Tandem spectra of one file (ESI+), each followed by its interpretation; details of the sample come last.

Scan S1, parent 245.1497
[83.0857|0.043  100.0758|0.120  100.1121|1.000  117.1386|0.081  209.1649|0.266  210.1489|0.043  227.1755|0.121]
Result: Ion formula C11H21N2O4+; adduct and structure open. Estimated probability 1.00. RT 119 s.
Peaks: 117.1386 C6H17N2+ (C5H4O4 lost); 100.1121 C6H14N+ (C5H7NO4 lost); 100.0758 C5H10NO+ (C6H11NO3 lost); 83.0857 C6H11+ (C5H10N2O4 lost)

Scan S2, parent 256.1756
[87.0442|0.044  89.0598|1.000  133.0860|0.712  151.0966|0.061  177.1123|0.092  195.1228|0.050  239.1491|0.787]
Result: [M+NH4]+ of C10H22O6: pentaethylene glycol, OCCOCCOCCOCCOCCO. Estimated probability 0.91. RT 122 s.
Peaks: 239.1491 C10H23O6+ (NH3 lost); 195.1228 C8H19O5+ (*OCCOCCOCCOCCO); 177.1123 C8H17O4+ (*CCOCCOCCOCCO); 151.0966 C6H15O4+ (*OCCOCCOCCO); 133.0860 C6H13O3+ (*CCOCCOCCO); 89.0598 C4H9O2+ (*CCOCCO); 87.0442 C4H7O2+ (C6H19NO4 lost)
Structure candidates for C10H22O6 [M+NH4]+, most likely first: pentaethylene glycol, OCCOCCOCCOCCOCCO 91%; none of these 9%

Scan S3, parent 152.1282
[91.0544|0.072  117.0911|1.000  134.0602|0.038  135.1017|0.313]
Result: C6H18NO3+; most likely C6H14O3 as [M+NH4]+. No structure assigned. Estimated probability 0.99. RT 122 s.
Peaks: 135.1017 C6H15O3+ (NH3 lost); 117.0911 C6H13O2+ (H2O + NH3 lost)
Structure candidates for C6H14O3 [M+NH4]+, most likely first: Trimethylolpropane, CCC(CO)(CO)CO 25%; 1,1'-oxydi-2-propanol, CC(O)COCC(C)O 13%; 3-(3-hydroxypropoxy)propan-1-ol, OCCCOCCCO 3%; none of these 59%

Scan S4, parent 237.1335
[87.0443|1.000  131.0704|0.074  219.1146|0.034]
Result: C10H21O6+; most likely C10H20O6 as [M+H]+. No structure assigned. Estimated probability 0.97. RT 128 s.
Peaks: 131.0704 C6H11O3+ (C4H10O3 lost); 87.0443 C4H7O2+ (C6H14O4 lost)

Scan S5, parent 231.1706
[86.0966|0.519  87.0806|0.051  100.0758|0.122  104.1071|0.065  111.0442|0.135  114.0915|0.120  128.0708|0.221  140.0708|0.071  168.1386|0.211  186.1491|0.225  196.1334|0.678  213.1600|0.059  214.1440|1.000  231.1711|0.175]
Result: C11H23N2O3+; most likely C11H22N2O3 as [M+H]+. No structure assigned. Estimated probability 0.72. RT 129 s.
Peaks: 231.1711 precursor; 214.1440 C11H20NO3+ (NH3 lost); 213.1600 C11H21N2O2+ (H2O lost); 196.1334 C11H18NO2+ (H2O + NH3 lost); 186.1491 C10H20NO2+ (CH3NO lost); 168.1386 C10H18NO+ (CH5NO2 lost); 128.0708 C6H10NO2+ (C5H13NO lost); 114.0915 C6H12NO+ (C5H11NO2 lost); 111.0442 C6H7O2+ (C5H16N2O lost); 104.1071 C5H14NO+ (C6H9NO2 lost); 100.0758 C5H10NO+ (C6H13NO2 lost); 87.0806 C5H11O+ (C6H12N2O2 lost); 86.0966 C5H12N+ (C6H11NO3 lost)
Structure candidates for C11H22N2O3 [M+H]+, most likely first: NC(=O)CCCCC(=O)NCCCCCO (in silico) 14%; none of these 86%

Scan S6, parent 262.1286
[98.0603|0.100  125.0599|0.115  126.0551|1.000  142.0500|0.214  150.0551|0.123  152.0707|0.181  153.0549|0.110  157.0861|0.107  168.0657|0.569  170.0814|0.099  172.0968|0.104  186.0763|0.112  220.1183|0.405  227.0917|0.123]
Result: Ion formula C11H20NO6+; adduct and structure open. Estimated probability 1.00. RT 130 s.
Peaks: 227.0917 C11H15O5+ (H2O + NH3 lost); 220.1183 C9H18NO5+ (C2H2O lost); 186.0763 C8H12NO4+ (C3H8O2 lost); 172.0968 C8H14NO3+ (C3H6O3 lost); 170.0814 C8H12NO3+ (C3H8O3 lost); 168.0657 C8H10NO3+ (C3H10O3 lost); 157.0861 C8H13O3+ (C3H7NO3 lost); 153.0549 C8H9O3+ (C3H11NO3 lost); 152.0707 C8H10NO2+ (C3H10O4 lost); 150.0551 C8H8NO2+ (C3H12O4 lost); 142.0500 C6H8NO3+ (C5H12O3 lost); 126.0551 C6H8NO2+ (C5H12O4 lost); 125.0599 C7H9O2+ (C4H11NO4 lost); 98.0603 C5H8NO+ (C6H12O5 lost)

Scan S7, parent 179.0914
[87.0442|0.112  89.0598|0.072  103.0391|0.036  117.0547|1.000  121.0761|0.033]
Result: C7H15O5+; most likely C7H14O5 as [M+H]+. No structure assigned. Estimated probability 1.00. RT 130 s.
Peaks: 117.0547 C5H9O3+ (C2H6O2 lost); 89.0598 C4H9O2+ (C3H6O3 lost); 87.0442 C4H7O2+ (C3H8O3 lost)
Structure candidates for C7H14O5 [M+H]+, most likely first: 2-(2-hydroxyethoxy)ethyl 2-methoxyacetate, COCC(=O)OCCOCCO 17%; none of these 83%

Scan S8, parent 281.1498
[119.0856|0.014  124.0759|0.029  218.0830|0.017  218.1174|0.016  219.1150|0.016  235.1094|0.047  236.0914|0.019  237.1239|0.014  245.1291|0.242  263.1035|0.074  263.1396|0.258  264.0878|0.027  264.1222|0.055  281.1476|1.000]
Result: Unknown. RT 131 s.

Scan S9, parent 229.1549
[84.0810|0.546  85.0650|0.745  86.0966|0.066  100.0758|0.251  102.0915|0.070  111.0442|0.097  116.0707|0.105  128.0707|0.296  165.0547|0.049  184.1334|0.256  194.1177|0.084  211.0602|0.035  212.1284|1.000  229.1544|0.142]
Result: Ion formula C11H21N2O3+; adduct and structure open. Estimated probability 1.00. RT 135 s.
Peaks: 229.1544 precursor; 212.1284 C11H18NO3+ (NH3 lost); 194.1177 C11H16NO2+ (H2O + NH3 lost); 184.1334 C10H18NO2+ (CH3NO lost); 128.0707 C6H10NO2+ (C5H11NO lost); 116.0707 C5H10NO2+ (C6H11NO lost); 111.0442 C6H7O2+ (C5H14N2O lost); 102.0915 C5H12NO+ (C6H9NO2 lost); 100.0758 C5H10NO+ (C6H11NO2 lost); 86.0966 C5H12N+ (C6H9NO3 lost); 85.0650 C5H9O+ (C6H12N2O2 lost); 84.0810 C5H10N+ (C6H11NO3 lost)

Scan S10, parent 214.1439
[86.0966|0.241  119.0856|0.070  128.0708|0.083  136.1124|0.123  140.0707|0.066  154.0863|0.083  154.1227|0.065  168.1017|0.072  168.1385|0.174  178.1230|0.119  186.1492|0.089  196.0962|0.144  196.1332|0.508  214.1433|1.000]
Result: Ion formula C11H20NO3+; adduct and structure open. Estimated probability 1.00. RT 137 s.
Peaks: 214.1433 precursor; 196.1332 C11H18NO2+ (H2O lost); 186.1492 C10H20NO2+ (CO lost); 178.1230 C11H16NO+ (2 H2O lost); 168.1385 C10H18NO+ (CH2O2 lost); 168.1017 C9H14NO2+ (C2H6O lost); 154.1227 C9H16NO+ (C2H4O2 lost); 154.0863 C8H12NO2+ (C3H8O lost); 140.0707 C7H10NO2+ (C4H10O lost); 136.1124 C9H14N+ (C2H6O3 lost); 128.0708 C6H10NO2+ (C5H10O lost); 119.0856 C9H11+ (C2H9NO3 lost); 86.0966 C5H12N+ (C6H8O3 lost)

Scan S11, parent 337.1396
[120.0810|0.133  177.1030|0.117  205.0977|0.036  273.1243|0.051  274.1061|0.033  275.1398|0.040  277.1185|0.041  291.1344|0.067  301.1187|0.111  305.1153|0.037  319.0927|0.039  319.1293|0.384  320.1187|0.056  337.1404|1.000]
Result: Ion formula C16H21N2O6+; adduct and structure open. Estimated probability 0.98. RT 139 s.
Peaks: 337.1404 precursor; 319.1293 C16H19N2O5+ (H2O lost); 301.1187 C16H17N2O4+ (2 H2O lost); 291.1344 C15H19N2O4+ (CH2O2 lost); 277.1185 C14H17N2O4+ (C2H4O2 lost); 275.1398 C15H19N2O3+ (CH2O3 lost); 273.1243 C15H17N2O3+ (CH2O2 + H2O lost); 205.0977 C11H13N2O2+ (C5H8O4 lost); 177.1030 C10H13N2O+ (C6H8O5 lost); 120.0810 C8H10N+

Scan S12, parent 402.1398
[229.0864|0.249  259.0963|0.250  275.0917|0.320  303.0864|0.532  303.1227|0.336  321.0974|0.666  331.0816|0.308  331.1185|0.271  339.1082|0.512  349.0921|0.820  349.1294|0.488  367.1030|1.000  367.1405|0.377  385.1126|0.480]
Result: C17H24NO10+; most likely C17H20O10 as [M+NH4]+. No structure assigned. Estimated probability 0.98. RT 139 s.
Peaks: 385.1126 C17H21O10+ (NH3 lost); 367.1030 C17H19O9+ (H2O + NH3 lost); 349.0921 C17H17O8+ (2 H2O + NH3 lost); 339.1082 C16H19O8+ (CH5NO2 lost); 331.0816 C17H15O7+ (H9NO3 lost); 321.0974 C16H17O7+ (CH7NO3 lost); 303.0864 C16H15O6+ (CH9NO4 lost); 275.0917 C15H15O5+ (C2H9NO5 lost); 259.0963 C15H15O4+ (C2H9NO6 lost); 229.0864 C14H13O3+ (C3H11NO7 lost)

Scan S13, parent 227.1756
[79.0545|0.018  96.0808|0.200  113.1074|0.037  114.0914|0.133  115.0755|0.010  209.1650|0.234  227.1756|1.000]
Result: Ion formula C12H23N2O2+; adduct and structure open. Estimated probability 0.99. RT 144 s.
Peaks: 227.1756 precursor; 209.1650 C12H21N2O+ (H2O lost); 115.0755 C6H11O2+ (C6H12N2 lost); 114.0914 C6H12NO+ (C6H11NO lost); 113.1074 C6H13N2+ (C6H10O2 lost); 96.0808 C6H10N+ (C6H13NO2 lost); 79.0545 C6H7+ (C6H16N2O2 lost)

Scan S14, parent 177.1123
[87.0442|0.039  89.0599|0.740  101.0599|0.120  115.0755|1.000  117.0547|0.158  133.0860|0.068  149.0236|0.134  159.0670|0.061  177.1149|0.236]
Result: Ion formula C8H17O4+; adduct and structure open. Estimated probability 1.00. RT 144 s.
Peaks: 133.0860 C6H13O3+ (C2H4O lost); 117.0547 C5H9O3+ (C3H8O lost); 115.0755 C6H11O2+ (C2H6O2 lost); 101.0599 C5H9O2+ (C3H8O2 lost); 89.0599 C4H9O2+ (C4H8O2 lost)

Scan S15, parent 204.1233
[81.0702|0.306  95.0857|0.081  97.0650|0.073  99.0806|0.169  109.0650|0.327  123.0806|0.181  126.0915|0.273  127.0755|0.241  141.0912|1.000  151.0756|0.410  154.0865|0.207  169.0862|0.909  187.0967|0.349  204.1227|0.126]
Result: Ion formula C9H18NO4+; adduct and structure open. Estimated probability 1.00. RT 144 s.
Peaks: 204.1227 precursor; 187.0967 C9H15O4+ (NH3 lost); 169.0862 C9H13O3+ (H2O + NH3 lost); 154.0865 C8H12NO2+ (CH6O2 lost); 151.0756 C9H11O2+ (2 H2O + NH3 lost); 141.0912 C8H13O2+ (CH5NO2 lost); 127.0755 C7H11O2+ (C2H7NO2 lost); 123.0806 C8H11O+ (CH7NO3 lost); 109.0650 C7H9O+ (C2H9NO3 lost); 99.0806 C6H11O+ (C3H7NO3 lost); 97.0650 C6H9O+ (C3H9NO3 lost); 95.0857 C7H11+ (C2H7NO4 lost); 81.0702 C6H9+ (C3H9NO4 lost)

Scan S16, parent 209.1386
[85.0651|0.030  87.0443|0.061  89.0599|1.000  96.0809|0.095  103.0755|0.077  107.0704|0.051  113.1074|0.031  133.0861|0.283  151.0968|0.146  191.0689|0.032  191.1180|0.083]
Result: C9H21O5+; most likely C9H20O5 as [M+H]+. No structure assigned. Class: Organooxygen compounds. Estimated probability 0.98. RT 144 s.
Peaks: 151.0968 C6H15O4+ (C3H6O lost); 133.0861 C6H13O3+ (C3H8O2 lost); 107.0704 C4H11O3+ (C5H10O2 lost); 103.0755 C5H11O2+ (C4H10O3 lost); 89.0599 C4H9O2+ (C5H12O3 lost); 87.0443 C4H7O2+ (C5H14O3 lost)

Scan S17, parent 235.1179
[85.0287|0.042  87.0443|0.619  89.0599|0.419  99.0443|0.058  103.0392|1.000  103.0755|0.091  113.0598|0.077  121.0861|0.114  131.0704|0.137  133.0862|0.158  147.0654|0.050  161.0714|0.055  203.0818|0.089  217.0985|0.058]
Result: Ion formula C10H19O6+; adduct and structure open. Estimated probability 0.99. RT 145 s.
Peaks: 147.0654 C6H11O4+ (C4H8O2 lost); 133.0862 C6H13O3+ (C4H6O3 lost); 131.0704 C6H11O3+ (C4H8O3 lost); 121.0861 C5H13O3+ (C5H6O3 lost); 113.0598 C6H9O2+ (C4H10O4 lost); 103.0755 C5H11O2+ (C5H8O4 lost); 103.0392 C4H7O3+ (C6H12O3 lost); 99.0443 C5H7O2+ (C5H12O4 lost); 89.0599 C4H9O2+ (C6H10O4 lost); 87.0443 C4H7O2+ (C6H12O4 lost); 85.0287 C4H5O2+ (C6H14O4 lost)
Structure candidates, most likely first: O=C1COCCOCCOCCOCCO1 as [M+H]+ (in silico) 12%; O=C(CO)OCCOCCOCCOCCO as [M+H-H2O]+ 5%; none of these 83%

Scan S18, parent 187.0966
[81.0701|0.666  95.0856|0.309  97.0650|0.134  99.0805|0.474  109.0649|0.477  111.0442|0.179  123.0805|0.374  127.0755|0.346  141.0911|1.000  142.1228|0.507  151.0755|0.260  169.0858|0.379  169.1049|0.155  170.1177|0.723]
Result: C9H15O4+; most likely C9H14O4 as [M+H]+. No structure assigned. Estimated probability 0.92. RT 147 s.
Peaks: 169.0858 C9H13O3+ (H2O lost); 151.0755 C9H11O2+ (2 H2O lost); 141.0911 C8H13O2+ (CH2O2 lost); 127.0755 C7H11O2+ (C2H4O2 lost); 123.0805 C8H11O+ (CH2O2 + H2O lost); 111.0442 C6H7O2+ (C3H8O2 lost); 109.0649 C7H9O+ (C2H6O3 lost); 99.0805 C6H11O+ (C3H4O3 lost); 97.0650 C6H9O+ (C3H6O3 lost); 95.0856 C7H11+ (C2H4O4 lost); 81.0701 C6H9+ (C3H6O4 lost)

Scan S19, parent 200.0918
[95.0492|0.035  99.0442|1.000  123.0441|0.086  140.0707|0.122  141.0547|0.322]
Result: Ion formula C9H14NO4+; adduct and structure open. Estimated probability 1.00. RT 148 s.
Peaks: 141.0547 C7H9O3+ (C2H5NO lost); 140.0707 C7H10NO2+ (C2H4O2 lost); 123.0441 C7H7O2+ (C2H7NO2 lost); 99.0442 C5H7O2+ (C4H7NO2 lost)

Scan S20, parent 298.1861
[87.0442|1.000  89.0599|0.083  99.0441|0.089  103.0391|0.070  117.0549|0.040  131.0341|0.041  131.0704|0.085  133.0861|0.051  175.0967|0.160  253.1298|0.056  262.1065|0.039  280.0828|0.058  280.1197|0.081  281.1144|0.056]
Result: C12H28NO7+; most likely C12H24O7 as [M+NH4]+. No structure assigned. Estimated probability 0.97. RT 149 s.
Peaks: 133.0861 C6H13O3+ (C6H15NO4 lost); 131.0704 C6H11O3+ (C6H17NO4 lost); 131.0341 C5H7O4+ (C7H21NO3 lost); 117.0549 C5H9O3+ (C7H19NO4 lost); 103.0391 C4H7O3+ (C8H21NO4 lost); 99.0441 C5H7O2+ (C7H21NO5 lost); 89.0599 C4H9O2+; 87.0442 C4H7O2+

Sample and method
Source given for the study: environmental samples
MS platform: Q Exactive
Study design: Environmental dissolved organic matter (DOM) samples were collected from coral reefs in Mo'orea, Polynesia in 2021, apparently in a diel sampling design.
Material: reef water dissolved organic matter
Setting: coral reef
Project: Moorea2021 Diel PearlJam Recharge
MassIVE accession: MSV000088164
